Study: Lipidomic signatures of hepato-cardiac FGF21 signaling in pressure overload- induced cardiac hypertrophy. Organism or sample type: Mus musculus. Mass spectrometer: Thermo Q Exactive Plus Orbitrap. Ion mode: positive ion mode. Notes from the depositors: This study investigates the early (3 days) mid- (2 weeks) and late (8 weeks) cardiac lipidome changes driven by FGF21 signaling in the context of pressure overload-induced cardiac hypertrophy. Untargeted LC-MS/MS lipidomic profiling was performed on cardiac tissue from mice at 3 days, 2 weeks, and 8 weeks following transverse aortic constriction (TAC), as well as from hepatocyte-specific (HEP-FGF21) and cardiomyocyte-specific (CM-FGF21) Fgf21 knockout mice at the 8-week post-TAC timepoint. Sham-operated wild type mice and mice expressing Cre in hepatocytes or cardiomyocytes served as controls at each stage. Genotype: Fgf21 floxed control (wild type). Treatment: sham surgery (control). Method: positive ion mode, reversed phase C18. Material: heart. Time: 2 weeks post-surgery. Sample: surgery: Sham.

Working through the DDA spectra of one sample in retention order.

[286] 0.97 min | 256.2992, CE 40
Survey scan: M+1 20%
57.0706   4.8 "C4H9+ (loss of C13H29N)"; 60.0815   14.6 "C3H10N+ (loss of C14H28)"; 71.0860   3.7 "C5H11+ (loss of C12H27N)"; 89.0603   2.7; 172.0897   3.3; 256.2992   100.0 "precursor"
Composition C17H38N+; not identified further. Confidence 1.00.

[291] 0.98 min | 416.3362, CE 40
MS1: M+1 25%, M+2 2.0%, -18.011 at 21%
60.0816   9.3 "C3H10N+"; 69.0706   2.1; 85.0290   100.0 "C4H5O2+"; 103.0394   2.1; 144.1018   3.0; 145.0494   3.1; 416.3357   65.4 "precursor"
acylcarnitine; CAR 16:0;O; C23H45NO5; [M+H]+.

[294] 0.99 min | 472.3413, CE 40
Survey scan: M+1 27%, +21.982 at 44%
53.0394   3.1 "C4H5+"; 55.0550   3.5 "C4H7+"; 57.0342   2.7 "C3H5O+"; 60.0816   19.5 "C3H10N+"; 65.0393   2.0; 67.0550   20.5 "C5H7+"; 69.0706   1.9; 74.0971   2.8 "C4H12N+"; 79.0548   17.6 "C6H7+"; 81.0705   12.9 "C6H9+"; 84.0812   2.1; 85.0289   64.9 "C4H5O2+"; 88.1125   1.9; 91.0547   18.3 "C7H7+"; 93.0703   15.4 "C7H9+"; 95.0861   8.2 "C7H11+"; 105.0702   9.8 "C8H9+"; 107.0860   5.5 "C8H11+"; 109.1014   3.0 "C8H13+"; 117.0699   3.5 "C9H9+"; 119.0858   6.2 "C9H11+"; 121.1012   4.2 "C9H13+"; 129.0700   2.4; 131.0852   4.2 "C10H11+"; 133.1010   3.2 "C10H13+"; 144.1017   5.1 "C7H14NO2+"; 145.1010   2.9 "C11H13+"; 472.3403   100.0 "precursor"
Composition C29H46NO4+; not identified further. Likely class: Fatty Acyls. Confidence 1.00.

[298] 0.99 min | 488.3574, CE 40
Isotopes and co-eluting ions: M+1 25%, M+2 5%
50.0360   10.0; 57.0708   57.9 "C4H9+"; 73.0291   12.8 "C3H5O2+"; 74.0968   20.8; 78.9688   9.9; 87.0445   12.6 "C4H7O2+"; 88.1124   43.3; 89.0602   90.3; 91.0543   11.8 "C7H7+"; 93.0702   19.0 "C7H9+"; 102.1283   21.0; 119.0855   12.4 "C9H11+"; 121.0648   65.4 "C8H9O+"; 133.0858   46.5; 147.0802   15.8 "C10H11O+"; 165.0912   38.5 "C10H13O2+"; 177.1116   14.2; 233.1894   21.6 "C16H25O+"; 243.0531   10.9; 277.2161   36.3; 344.3342   11.6 "C24H42N+ (loss of C2H8O7)"; 359.2055   100.0 "C18H31O7+ (loss of C8H19N)"; 369.7025   11.9; 471.3307   76.0 "C26H47O7+ (loss of NH3)"
Composition C26H50NO7+; not identified further. Confidence 1.00.

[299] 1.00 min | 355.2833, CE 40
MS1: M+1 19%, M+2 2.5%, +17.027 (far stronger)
55.0551   25.9 "C4H7+"; 57.0344   18.4 "C3H5O+"; 57.0708   29.1 "C4H9+"; 67.0549   32.3 "C5H7+"; 69.0706   42.7 "C5H9+"; 71.0863   23.9 "C5H11+"; 81.0706   43.7 "C6H9+"; 83.0861   37.9 "C6H11+"; 85.1017   36.8 "C6H13+"; 93.0702   9.9 "C7H9+"; 95.0858   44.4 "C7H11+"; 97.0653   7.2 "C6H9O+"; 97.1015   33.3 "C7H13+"; 99.0809   8.3 "C6H11O+"; 103.0757   14.8 "C5H11O2+"; 109.1013   21.0 "C8H13+"; 111.1171   13.8 "C8H15+"; 113.0964   18.7 "C7H13O+"; 121.1017   7.5 "C9H13+"; 123.1168   8.9 "C9H15+"; 133.1011   8.5 "C10H13+"; 161.1324   7.3 "C12H17+ (loss of C9H22O4)"; 245.2261   9.9 "C18H29+ (loss of C3H10O4)"; 253.2518   10.2 "C17H33O+ (loss of C4H6O3)"; 263.2365   9.4 "C18H31O+ (loss of C3H8O3)"; 281.2465   7.4; 299.2574   38.8 "C18H35O3+ (loss of C3H4O)"; 355.2834   100.0 "precursor"
Composition C21H39O4+; not identified further. Confidence 1.00.

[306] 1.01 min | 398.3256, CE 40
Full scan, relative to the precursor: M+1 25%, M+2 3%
57.0344   2.4; 60.0816   10.4 "C3H10N+"; 85.0289   100.0 "C4H5O2+"; 144.1017   2.7; 339.2526   3.4; 398.3254   65.8 "precursor"
[M+H]+ of CAR 16:1, C23H43NO4 (rule-based lipid annotation).

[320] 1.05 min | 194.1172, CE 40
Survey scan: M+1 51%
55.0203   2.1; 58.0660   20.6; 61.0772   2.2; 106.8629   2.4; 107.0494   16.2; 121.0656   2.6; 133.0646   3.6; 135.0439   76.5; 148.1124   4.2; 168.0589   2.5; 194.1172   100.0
Unknown.

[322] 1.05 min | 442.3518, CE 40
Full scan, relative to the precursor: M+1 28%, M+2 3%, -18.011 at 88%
55.0551   2.3; 57.0344   2.4; 60.0816   11.5 "C3H10N+"; 67.0550   2.9; 69.0706   2.3; 81.0705   3.0; 83.0861   2.5; 85.0289   100.0 "C4H5O2+"; 95.0859   3.5; 144.1017   3.8; 145.0492   2.8; 442.3509   79.0 "precursor"
Lipid: CAR 18:1;O (C25H47NO5, [M+H]+). The places of the oxygens and of any double bond are not determined.

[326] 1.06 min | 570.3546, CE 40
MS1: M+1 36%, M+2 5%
60.0816   7.9 "C3H10N+"; 71.0735   4.7; 86.0969   30.5 "C5H12N+"; 89.0600   4.2; 98.9845   3.9; 104.1073   17.9 "C5H14NO+"; 124.9997   24.0 "C2H6O4P+"; 133.0857   2.1; 184.0730   100.0 "C5H15NO4P+"; 185.0764   2.0; 227.1998   8.1 "C14H27O2+"; 371.2266   2.3; 552.3433   2.4; 570.3530   4.3 "precursor"
Level 3: LPC 22:5 | C30H52NO7P | [M+H]+.

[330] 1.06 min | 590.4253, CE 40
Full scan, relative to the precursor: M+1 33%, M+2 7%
57.0708   19.3 "C4H9+"; 71.0862   37.2 "C5H11+"; 85.1017   14.2 "C6H13+"; 87.0446   12.9 "C4H7O2+"; 89.0602   100.0; 91.0548   14.0 "C7H7+"; 93.0704   11.1 "C7H9+"; 103.0392   5.4 "C4H7O3+"; 104.1073   13.3; 105.0703   5.1 "C8H9+"; 119.0857   5.2 "C9H11+"; 121.0648   33.2 "C8H9O+"; 131.0701   4.7 "C6H11O3+"; 133.0858   63.4; 135.0797   8.8; 147.0800   11.0 "C10H11O+"; 149.0961   6.0 "C10H13O+"; 165.0907   14.5 "C10H13O2+"; 177.1118   20.0; 191.1060   4.0; 209.1163   6.4; 247.2049   16.9 "C17H27O+"; 291.2310   33.6 "C19H31O2+"; 335.2577   10.7; 359.2052   4.8; 447.2575   13.8 "C22H39O9+ (loss of C9H21N)"; 573.3979   20.8 "C31H57O9+ (loss of NH3)"; 590.4242   6.7 "precursor"
Composition C31H60NO9+; not identified further. Confidence 1.00.

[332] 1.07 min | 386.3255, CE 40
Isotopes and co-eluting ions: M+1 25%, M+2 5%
60.0816   9.6 "C3H10N+"; 85.0289   100.0 "C4H5O2+"; 88.1125   3.9; 327.2524   4.1 "C19H35O4+ (loss of C3H9N)"; 386.3257   53.9 "precursor"
Level 3: CAR 15:0 | C22H43NO4 | [M+H]+.

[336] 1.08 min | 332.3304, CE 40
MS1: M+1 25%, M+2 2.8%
58.0660   33.9 "C3H8N+"; 65.0394   2.0; 91.0547   90.8 "C7H7+"; 119.0855   5.0 "C9H11+"; 240.2681   23.4 "C16H34N+ (loss of C7H8)"; 332.3303   100.0 "precursor"
Benzyl-dimethyl-tetradecylammonium, CCCCCCCCCCCCCC[N+](C)(C)Cc1ccccc1 or a close isomer (C23H42N, [M]+). Confidence 0.96.
Candidates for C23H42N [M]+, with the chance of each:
Benzyl-dimethyl-tetradecylammonium, CCCCCCCCCCCCCC[N+](C)(C)Cc1ccccc1, p=0.96
not listed, p=0.04

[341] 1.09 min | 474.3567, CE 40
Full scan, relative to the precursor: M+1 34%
55.0549   4.8 "C4H7+"; 57.0343   3.7 "C3H5O+"; 57.0705   3.3 "C4H9+"; 58.0659   3.2 "C3H8N+"; 59.0612   3.2; 60.0817   31.5 "C3H10N+"; 67.0549   22.2 "C5H7+"; 79.0547   15.1 "C6H7+"; 81.0704   18.6 "C6H9+"; 85.0290   79.4 "C4H5O2+"; 85.1018   8.4 "C6H13+"; 88.1124   13.7 "C5H14N+"; 91.0545   10.9 "C7H7+"; 93.0703   15.4 "C7H9+"; 95.0859   12.8 "C7H11+"; 102.1280   38.3 "C6H16N+"; 105.0700   7.7 "C8H9+"; 107.0859   8.2 "C8H11+"; 116.0193   3.4; 117.0698   3.7 "C9H9+"; 119.0857   12.2 "C9H11+"; 144.1017   5.7 "C7H14NO2+"; 147.1159   3.4; 189.9678   3.9; 356.3643   4.2; 474.3562   100.0 "precursor"
Composition C29H48NO4+; not identified further. Likely class: Fatty Acyls. Confidence 1.00.

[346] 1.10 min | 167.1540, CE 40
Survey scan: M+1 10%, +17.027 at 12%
70.0658   3.3 "C4H8N+ (loss of C6H11N)"; 72.0815   1.0 "C4H10N+ (loss of C6H9N)"; 84.9603   6.9; 96.0813   1.6 "C6H10N+ (loss of C4H9N)"; 97.0766   1.5 "C5H9N2+ (loss of C5H10)"; 98.0602   0.5; 98.0968   2.9 "C6H12N+ (loss of C4H7N)"; 102.9706   0.6; 110.0966   0.6; 111.0920   1.2 "C6H11N2+ (loss of C4H8)"; 122.0965   2.5 "C8H12N+ (loss of C2H7N)"; 123.0916   3.1 "C7H11N2+ (loss of C3H8)"; 124.0997   1.5; 124.1122   2.0 "C8H14N+ (loss of C2H5N)"; 125.0712   2.0; 125.1074   23.3 "C7H13N2+ (loss of C3H6)"; 126.1278   3.6 "C8H16N+ (loss of C2H3N)"; 137.1072   0.6; 138.1152   3.3; 139.1228   9.0 "C8H15N2+ (loss of C2H4)"; 152.1305   2.0; 167.1541   100.0 "precursor"
Composition C10H19N2+; not identified further. Confidence 0.99.

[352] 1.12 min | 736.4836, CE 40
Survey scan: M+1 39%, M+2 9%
57.0707   7.2 "C4H9+"; 59.0501   3.3; 71.0862   9.3 "C5H11+"; 85.1017   4.6 "C6H13+"; 87.0446   6.2 "C4H7O2+"; 89.0602   6.8 "C4H9O2+"; 91.0547   5.0 "C7H7+"; 93.0702   3.3; 103.0393   100.0 "C4H7O3+"; 121.0650   6.6 "C8H9O+"; 131.0701   2.0; 133.0862   5.5 "C6H13O3+"; 147.0647   2.7; 147.0802   2.8; 165.0911   3.8; 184.0730   3.3; 235.1173   6.5 "C10H19O6+"; 247.2059   7.5 "C17H27O+"; 291.2305   11.2; 335.2566   2.6; 736.4839   7.5 "precursor"
C37H70NO13+; most likely C37H66O13 as [M+NH4]+. No structure assigned. Confidence 0.97.
Candidates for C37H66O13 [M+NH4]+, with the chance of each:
CCCCCCCCCc1ccc(OCCOCCOCCOCCOCCOCCOCCOCCOCCOCCOCC(=O)O)cc1, p=0.45
CCC(C)CCC(CC)c1ccc(OCCOCCOCCOCCOCCOCCOCCOCCOCCOCCOCC(=O)O)cc1, p=0.07
not listed, p=0.48

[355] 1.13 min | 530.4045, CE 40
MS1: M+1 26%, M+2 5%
57.0707   14.4 "C4H9+"; 59.9608   10.8; 71.0862   13.3 "C5H11+"; 73.0292   11.8 "C3H5O2+"; 88.1125   29.5; 89.0602   72.1; 93.0698   13.2 "C7H9+"; 102.1279   20.9; 121.0650   36.2 "C8H9O+"; 133.0862   51.2; 165.0908   17.1 "C10H13O2+"; 172.9141   9.7; 177.1116   15.2; 291.2310   28.2 "C19H31O2+"; 359.2066   88.4 "C18H31O7+ (loss of C11H25N)"; 437.0375   10.3; 485.3476   68.2 "C27H49O7+ (loss of C2H7N)"; 530.4037   100.0 "precursor"
Composition C29H56NO7+; not identified further. Confidence 0.98.

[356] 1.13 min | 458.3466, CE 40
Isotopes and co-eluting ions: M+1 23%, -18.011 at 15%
53.0396   3.4; 57.0708   21.1 "C4H9+"; 58.0661   5.2; 71.0863   29.0 "C5H11+"; 74.0970   3.2; 85.1018   11.0 "C6H13+"; 88.1125   8.0; 89.0602   60.1; 91.0546   17.1 "C7H7+"; 93.0703   11.6 "C7H9+"; 102.1283   3.6; 119.0495   4.2 "C8H7O+"; 119.0850   3.0; 121.0649   50.0 "C8H9O+"; 133.0858   36.1; 135.0807   3.7; 147.0803   7.1 "C10H11O+"; 165.0908   21.6 "C10H13O2+"; 177.1122   7.0; 209.1169   11.8 "C12H17O3+"; 212.2376   4.1 "C14H30N+"; 227.1282   5.0 "C12H19O4+"; 247.2060   11.2 "C17H27O+"; 291.2321   11.2; 315.1797   100.0 "C16H27O6+ (loss of C9H21N)"; 335.2581   4.4; 366.4060   3.6; 441.3197   34.8 "C25H45O6+ (loss of NH3)"
Composition C25H48NO6+; not identified further. Confidence 1.00.

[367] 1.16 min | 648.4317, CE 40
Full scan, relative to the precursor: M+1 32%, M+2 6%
57.0708   6.4 "C4H9+"; 59.0500   3.7; 71.0862   11.5 "C5H11+"; 85.1017   7.0 "C6H13+"; 87.0446   3.1 "C4H7O2+"; 89.0602   6.6 "C4H9O2+"; 91.0546   5.2 "C7H7+"; 93.0705   3.5 "C7H9+"; 103.0393   100.0 "C4H7O3+"; 121.0648   8.1 "C8H9O+"; 133.0861   6.2 "C6H13O3+"; 135.0806   2.0 "C9H11O+"; 147.0652   3.7 "C6H11O4+"; 147.0802   3.2 "C10H11O+"; 165.0905   5.4 "C10H13O2+"; 235.1163   5.6; 247.2048   6.1; 291.2310   9.9 "C19H31O2+"; 335.2587   2.9 "C21H35O3+"; 648.4327   9.2 "precursor"
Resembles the [M+NH4]+ spectrum of Nonoxynol-9 (CCCCCCCCCc1ccc(OCCOCCOCCOCCOCCOCCOCCOCCOCCO)cc1, m/z 634.4525); the precursor differs by +O -H2. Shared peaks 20, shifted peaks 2. Formula C33H58O11, [M+NH4]+. Suggests CH2 oxidized to a carbonyl. Treat the relationship as a lead only.

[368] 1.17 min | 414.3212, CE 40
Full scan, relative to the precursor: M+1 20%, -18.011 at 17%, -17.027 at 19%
53.0395   3.1; 57.0707   14.4 "C4H9+"; 68.9896   4.5; 69.0703   2.1; 71.0863   29.6 "C5H11+"; 85.0288   4.7 "C4H5O2+"; 85.1018   13.2 "C6H13+"; 87.0447   2.2; 88.1126   5.5; 89.0602   33.7; 91.0548   5.8 "C7H7+"; 93.0703   10.8 "C7H9+"; 95.0498   3.3; 103.0543   5.1 "C8H7+"; 115.0757   2.7; 121.0649   56.6 "C8H9O+"; 133.0858   15.9; 138.1430   2.2; 147.0806   4.1 "C10H11O+"; 165.0908   22.3 "C10H13O2+"; 177.1116   5.1; 183.1009   3.1; 209.1170   7.0 "C12H17O3+"; 247.2054   3.8; 263.8029   2.3; 271.1534   100.0 "C14H23O5+ (loss of C9H21N)"; 291.2310   4.0; 397.2948   17.0 "C23H41O5+ (loss of NH3)"
Composition C23H44NO5+; not identified further. Confidence 1.00.

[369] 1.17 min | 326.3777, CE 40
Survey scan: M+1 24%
55.0548   1.1 "C4H7+"; 57.0706   5.1 "C4H9+"; 58.0659   4.2 "C3H8N+"; 69.0705   1.7 "C5H9+"; 71.0862   1.5 "C5H11+"; 73.0290   1.2; 81.0700   1.5; 83.0863   1.2 "C6H11+"; 87.0448   1.1; 88.1124   1.1 "C5H14N+"; 98.9843   2.8; 106.0786   1.0; 184.2054   1.1 "C12H26N+ (loss of C10H22)"; 186.2212   13.1 "C12H28N+ (loss of C10H20)"; 292.1050   1.3; 314.1583   1.2; 326.3773   100.0 "precursor"
Didecyl-dimethylammonium, CCCCCCCCCC[N+](C)(C)CCCCCCCCCC or a close isomer (C22H48N, [M]+). Confidence 0.90.
Candidates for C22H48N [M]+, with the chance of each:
Didecyl-dimethylammonium, CCCCCCCCCC[N+](C)(C)CCCCCCCCCC, p=0.90
not listed, p=0.10

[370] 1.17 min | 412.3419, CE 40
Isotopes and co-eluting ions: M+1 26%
57.0343   2.2; 60.0816   13.9 "C3H10N+"; 69.0706   3.8; 83.0862   2.3; 85.0290   100.0 "C4H5O2+"; 88.1124   2.7; 144.1015   3.5; 353.2665   3.4; 412.3410   70.9 "precursor"
CAR 17:1, C24H45NO4, [M+H]+; acylcarnitine by its class-specific fragments.

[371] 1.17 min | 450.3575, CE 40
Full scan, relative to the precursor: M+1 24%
55.0550   4.7 "C4H7+"; 57.0342   4.2 "C3H5O+"; 60.0817   20.3 "C3H10N+"; 67.0551   18.5 "C5H7+"; 68.8920   2.2; 69.0705   5.3 "C5H9+"; 79.0547   4.2 "C6H7+"; 81.0705   17.6 "C6H9+"; 85.0290   100.0 "C4H5O2+"; 88.1126   3.9; 91.0546   2.3; 93.0701   3.5; 95.0860   16.2 "C7H11+"; 107.0857   2.4; 109.1014   4.6 "C8H13+"; 121.1015   2.4; 123.1165   2.1; 144.1019   3.6; 450.3560   93.7 "precursor"
Composition C27H48NO4+; not identified further. Confidence 1.00.
